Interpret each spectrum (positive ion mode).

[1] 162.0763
73.065;4.5 C4H9O+ loss of C2H3NO3
74.060;81.2 C3H8NO+ loss of C3H4O3
84.045;12.0 C4H6NO+ loss of C2H6O3
85.029;3.5
92.031;2.4
98.060;8.6 C5H8NO+ loss of CH2O2 + H2O
102.055;52.6 C4H8NO2+ loss of C2H4O2
103.039;5.4 C4H7O3+ loss of C2H5NO
116.017;3.0
116.071;17.5 C5H10NO2+ loss of CH2O2
120.066;100.0 C4H10NO3+ loss of C2H2O
134.060;2.5
144.066;6.1 C6H10NO3+ loss of H2O
147.033;2.1
162.077;4.1 C6H12NO4+ (precursor)
Which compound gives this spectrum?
C6H12NO4+; most likely C6H11NO4 as [M+H]+. No structure assigned. RT = 2.2 min.
Chance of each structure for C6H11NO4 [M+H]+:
- N-acetyl-threonine, CC(=O)NC(C(=O)O)C(C)O, p=35%
- something else, p=65%

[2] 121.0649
73.065;1.1
77.039;2.2 C6H5+ loss of C2H4O
83.026;6.4
91.054;36.9 C7H7+ loss of CH2O
92.031;7.6
93.070;48.0 C7H9+ loss of CO
95.049;32.1 C6H7O+ loss of C2H2
103.054;50.2 C8H7+ loss of H2O
105.045;4.2
110.049;2.3
119.055;2.5
121.065;100.0 C8H9O+ (precursor)
Which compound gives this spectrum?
The ion is C8H9O+. Possibly formed in the source. RT = 2.0 min

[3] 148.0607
84.045;100.0 C4H6NO+ loss of CH2O2 + H2O
85.029;2.2 C4H5O2+ loss of CH5NO2
92.058;3.4
102.055;25.3 C4H8NO2+ loss of CH2O2
120.053;12.8
130.050;17.9 C5H8NO3+ loss of H2O
131.053;2.4
148.061;3.8 C5H10NO4+ (precursor)
Annotation?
[M+H]+ of glutamic acid (C5H9NO4); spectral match. NC(CCC(=O)O)C(=O)O. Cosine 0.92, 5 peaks. RT = 1.9 min

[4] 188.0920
72.045;3.9
81.034;3.8
82.065;11.2 C5H8N+
83.049;29.9 C5H7O+
84.045;3.3
84.081;5.5 C5H10N+
86.097;6.0 C5H12N+
87.044;9.4 C4H7O2+
100.076;41.5 C5H10NO+ loss of C3H4O3
101.060;27.1 C5H9O2+ loss of C3H5NO2
102.055;3.3
110.060;8.8 C6H8NO+ loss of C2H6O3
111.044;2.7
128.071;23.2 C6H10NO2+ loss of C2H4O2
129.055;7.4 C6H9O3+ loss of C2H5NO
142.087;53.9 C7H12NO2+ loss of CH2O2
142.123;7.2
146.081;100.0 C6H12NO3+ loss of C2H2O
156.041;3.4
170.082;7.0 C8H12NO3+ loss of H2O
170.118;4.6
188.092;32.1 C8H14NO4+ (precursor)
What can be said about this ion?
The ion is C8H14NO4+. RT = 2.5 min

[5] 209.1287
72.081;22.9 C4H10N+
89.108;5.2 C4H13N2+
121.029;100.0 C7H5O2+ loss of C4H12N2
121.065;8.8 C8H9O+ loss of C3H8N2O
122.060;8.2 C7H8NO+ loss of C4H9NO
122.069;12.5
150.055;74.8 C8H8NO2+ loss of C3H9N
191.083;3.8
192.102;47.7 C11H14NO2+ loss of NH3
209.127;14.8 C11H17N2O2+ (precursor)
Identity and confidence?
The ion is C11H17N2O2+. RT = 2.7 min

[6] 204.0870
70.066;6.2 C4H8N+
70.074;3.6
84.045;6.8 C4H6NO+
84.081;5.6 C5H10N+
86.097;100.0 C5H12N+
87.044;4.2 C4H7O2+
87.100;67.9
96.045;3.1
97.029;3.2
98.060;8.6 C5H8NO+
112.076;28.6 C6H10NO+ loss of C2H4O4
114.055;16.6 C5H8NO2+ loss of C3H6O3
117.055;2.7
126.055;7.7 C6H8NO2+ loss of C2H6O3
126.092;3.8
138.055;6.8 C7H8NO2+ loss of CH6O3
140.071;20.0 C7H10NO2+ loss of CH2O2 + H2O
144.066;8.1 C6H10NO3+ loss of C2H4O2
144.102;3.2
158.082;76.9 C7H12NO3+ loss of CH2O2
186.076;11.4 C8H12NO4+ loss of H2O
204.087;53.1 C8H14NO5+ (precursor)
Annotation?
The ion is C8H14NO5+. RT = 1.9 min.
Chance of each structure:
- CN(C=O)C1C(O)OC(CO)C(O)C1O as [M+H-H2O]+, p=14%
- CC1=NC2C(O1)OC(CO)C(O)C2O as [M+H]+, p=4%
- something else, p=82%

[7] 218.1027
72.081;100.0 C4H10N+
73.084;20.7
82.065;5.8 C5H8N+
84.045;3.2
84.081;3.5
118.086;3.4
126.055;2.4
126.091;16.2 C7H12NO+ loss of C2H4O4
128.071;6.3 C6H10NO2+ loss of C3H6O3
154.086;19.4 C8H12NO2+ loss of CH2O2 + H2O
164.023;8.5
172.097;44.8 C8H14NO3+ loss of CH2O2
182.033;2.3
200.092;3.1
200.128;2.3
218.102;35.7 C9H16NO5+ (precursor)
What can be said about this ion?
C9H16NO5+; most likely C9H15NO5 as [M+H]+. No structure assigned. RT = 2.2 min.
Chance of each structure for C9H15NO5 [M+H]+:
- 6-amino-3,3-dimethyl-2-oxoheptanedioic acid, CC(C)(CCC(N)C(=O)O)C(=O)C(=O)O, p=12%
- NC(CCCCCC(=O)C(=O)O)C(=O)O (in silico), p=8%
- 2-amino-8-hydroxy-6,7-dioxononanoic acid, CC(O)C(=O)C(=O)CCCC(N)C(=O)O, p=5%
- something else, p=75%

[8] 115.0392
70.066;7.9
71.013;11.7 C3H3O2+ loss of C2H4O
73.029;1.9
85.029;3.3 C4H5O2+ loss of CH2O
87.008;9.0 C3H3O3+ loss of C2H4
87.044;81.1 C4H7O2+ loss of CO
92.031;1.7
97.029;8.2 C5H5O2+ loss of H2O
115.039;100.0 C5H7O3+ (precursor)
Which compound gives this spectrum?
The ion is C5H7O3+. RT = 2.6 min

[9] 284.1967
70.066;29.4 C4H8N+
81.045;46.6 C4H5N2+
83.061;2.5
84.045;2.3
95.061;16.1 C5H7N2+
106.050;2.6
107.061;29.8 C6H7N2+
110.071;3.9
116.071;11.4 C5H10NO2+
121.065;2.7
124.087;41.9 C6H10N3+
125.071;40.2 C6H9N2O+
141.102;15.4 C7H13N2O+
142.098;32.9 C6H12N3O+
169.098;13.0 C8H13N2O2+
213.124;10.3 C10H17N2O3+ loss of C4H9N
248.176;11.6 C14H22N3O+ loss of 2 H2O
266.187;100.0 C14H24N3O2+ loss of H2O
284.197;66.2 C14H26N3O3+ (precursor)
Annotation?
C14H26N3O3+; most likely C14H25N3O3 as [M+H]+. No structure assigned. RT = 1.8 min.
Chance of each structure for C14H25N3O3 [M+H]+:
- CCCCCC(O)CC(=O)NC(CO)Cc1cnc[nH]1 (in silico), p=7%
- CCC(O)CCCCC(=O)NC(CO)Cc1cnc[nH]1 (in silico), p=3%
- O=C(CCCCCCCO)NC(CO)Cc1cnc[nH]1 (in silico), p=3%
- something else, p=87%

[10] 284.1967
70.066;37.1 C4H8N+
81.045;37.8 C4H5N2+
91.054;2.9
93.070;7.1 C7H9+
95.060;14.2 C5H7N2+
103.054;4.0
107.061;25.1 C6H7N2+
116.071;11.8 C5H10NO2+
121.065;100.0 C8H9O+
124.087;34.6 C6H10N3+
125.071;36.1 C6H9N2O+
135.092;2.6
141.102;19.8 C7H13N2O+
142.098;27.9 C6H12N3O+
152.057;5.8
169.097;16.9 C8H13N2O2+
187.108;2.2
213.124;8.5 C10H17N2O3+ loss of C4H9N
248.139;3.7
248.176;10.5 C14H22N3O+ loss of 2 H2O
266.186;84.6 C14H24N3O2+ loss of H2O
284.197;62.8 C14H26N3O3+ (precursor)
What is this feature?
C14H26N3O3+; most likely C14H25N3O3 as [M+H]+. No structure assigned. RT = 2.3 min

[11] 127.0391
71.050;15.9 C4H7O+ loss of C2O2
81.034;34.4 C5H5O+ loss of CH2O2
81.070;1.6
82.029;1.7
83.013;1.2
83.049;1.1
84.045;6.8
85.029;4.1 C4H5O2+ loss of C2H2O
97.029;3.7 C5H5O2+ loss of CH2O
99.044;29.8 C5H7O2+ loss of CO
109.029;47.0 C6H5O2+ loss of H2O
109.076;1.4
110.024;22.7
127.039;100.0 C6H7O3+ (precursor)
What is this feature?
The ion is C6H7O3+. RT = 2.6 min

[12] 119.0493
73.065;4.3
83.026;18.7
91.054;100.0 C7H7+ loss of CO
92.031;23.9
98.031;2.1
101.036;2.7
110.049;7.7
119.049;31.1 C8H7O+ (precursor)
Best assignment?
The ion is C8H7O+. Possibly formed in the source. RT = 1.9 min

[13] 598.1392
72.045;10.8 C3H6NO+
81.034;12.1 C5H5O+
84.045;8.8 C4H6NO+
85.029;5.2 C4H5O2+
96.045;2.8
97.029;3.7
98.060;2.6
98.984;21.8 H4O4P+
99.044;2.9
109.029;18.9 C6H5O2+
126.055;3.5
127.039;7.7 C6H7O3+
137.046;2.1
144.066;8.9 C6H10NO3+
145.050;3.5
162.076;100.0 C6H12NO4+
163.060;6.4 C6H11O5+
261.037;55.8 C6H14O9P+
598.139;2.3 C18H33NO19P+ (precursor)
Annotation?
The ion is C18H33NO19P+. RT = 1.9 min

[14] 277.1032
84.045;100.0 C4H6NO+
85.029;3.8 C4H5O2+
102.055;29.9 C4H8NO2+ (*CCC(N)C(=O)O)
115.039;7.5
130.050;52.3 C5H8NO3+ (*C(=O)CCC(N)C(=O)O)
148.061;63.6 C5H10NO4+ (*NC(CCC(=O)O)C(=O)O)
168.066;9.9 C8H10NO3+
196.061;3.8 C9H10NO4+ loss of CH7NO3
214.072;7.8 C9H12NO5+ loss of CH5NO2
260.077;6.7 C10H14NO7+ loss of NH3
277.102;8.3 C10H17N2O7+ (precursor)
Identity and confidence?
[M+H]+ of .gamma.-Glutamyl-L-glutamic Acid (C10H16N2O7); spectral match. NC(CCC(=O)NC(CCC(=O)O)C(=O)O)C(=O)O. RT = 1.8 min

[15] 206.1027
71.050;14.0 C4H7O+
72.045;18.9 C3H6NO+
73.029;11.2 C3H5O2+
81.034;11.0 C5H5O+
89.060;13.0 C4H9O2+
90.055;100.0 C3H8NO2+
99.044;12.0 C5H7O2+
100.022;13.8
100.076;10.9 C5H10NO+
101.060;11.3 C5H9O2+
110.060;11.7 C6H8NO+ loss of C2H8O4
116.034;19.4 C4H6NO3+ loss of C4H10O2
128.071;36.4 C6H10NO2+ loss of C2H6O3
135.068;11.2 C8H9NO+•
142.087;16.3 C7H12NO2+ loss of CH2O2 + H2O
146.027;15.6
146.081;41.2 C6H12NO3+ loss of C2H4O2
160.043;15.9
160.097;18.6 C7H14NO3+ loss of CH2O2
170.082;23.8 C8H12NO3+ loss of 2 H2O
188.092;75.9 C8H14NO4+ loss of H2O
206.102;21.7 C8H16NO5+ (precursor)
What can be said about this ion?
C8H16NO5+; most likely C8H15NO5 as [M+H]+. No structure assigned. RT = 2.4 min.
Chance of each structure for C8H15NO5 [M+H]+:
- 3-[(2,3-dihydroxy-3-methylbutanoyl)amino]propanoic acid, CC(C)(O)C(O)C(=O)NCCC(=O)O, p=36%
- something else, p=64%

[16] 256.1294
70.066;2.3
83.061;11.6 C4H7N2+
86.060;6.5 C4H8NO+
97.076;7.5 C5H9N2+
99.092;2.8
109.076;3.9
114.055;33.8 C5H8NO2+
127.050;12.7 C5H7N2O2+
127.087;7.8 C6H11N2O+
155.082;100.0 C7H11N2O2+
256.130;27.0 C11H18N3O4+ (precursor)
Which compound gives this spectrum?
The ion is C11H18N3O4+. RT = 2.1 min

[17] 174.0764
72.081;2.7
82.065;27.4 C5H8N+ loss of C2H4O4
86.097;2.9
87.044;2.6
100.076;2.7
128.071;100.0 C6H10NO2+ loss of CH2O2
156.102;2.5
156.139;4.1
157.142;2.3
174.077;10.3 C7H12NO4+ (precursor)
What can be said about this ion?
C7H12NO4+; most likely C7H11NO4 as [M+H]+. No structure assigned. RT = 2.8 min

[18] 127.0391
71.050;15.2 C4H7O+ loss of C2O2
81.034;36.7 C5H5O+ loss of CH2O2
81.070;1.3
83.013;1.3 C4H3O2+ loss of C2H4O
83.049;1.4
84.992;1.7 C3HO3+ loss of C3H6
85.029;3.7 C4H5O2+ loss of C2H2O
97.029;2.1
99.044;33.0 C5H7O2+ loss of CO
109.029;51.8 C6H5O2+ loss of H2O
127.039;100.0 C6H7O3+ (precursor)
Best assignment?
Level 3: related to the [M+H]+ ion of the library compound, Cc1cc(O)c(C)o1, with +O -H2 (+13.9793 Da). 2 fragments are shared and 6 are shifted. Ion C6H7O3+, neutral C6H6O3. Most simply CH2 oxidized to a carbonyl, position undetermined. The link is tentative. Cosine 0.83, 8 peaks. RT = 2.0 min

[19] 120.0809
74.060;32.3
84.045;1.4
91.054;5.9 C7H7+ loss of CH3N
92.050;0.9
92.058;1.5
93.070;11.9 C7H9+ loss of HCN
95.049;3.7
97.008;3.4
102.055;8.4
102.092;3.1
103.054;40.0 C8H7+ loss of NH3
118.066;1.0
120.081;100.0 C8H10N+ (precursor)
What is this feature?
The ion is C8H10N+. RT = 2.6 min

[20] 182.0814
91.054;19.7 C7H7+ loss of C2H5NO3
95.049;9.8 C6H7O+ loss of C3H5NO2
95.060;2.0
119.049;35.7 C8H7O+ loss of CH5NO2
123.044;49.3 C7H7O2+ loss of C2H5NO
136.076;100.0 C8H10NO+ loss of CH2O2
147.044;19.7 C9H7O2+ loss of H2O + NH3
150.055;2.4
164.034;2.4
164.071;2.3
165.055;30.7 C9H9O3+ loss of NH3
182.081;7.9 C9H12NO3+ (precursor)
Best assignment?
The ion is C9H12NO3+. RT = 2.2 min

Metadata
Sample origin: Solanum lycopersicum
MS platform: Q Exactive
Sample: material: Endocarp; extract: methanol-water (1:1); method: Scherzo column, positive ESI, Q Exactive
Study: Tomato Endophyte Positive Mode
Tags: Tomato, Endophyte
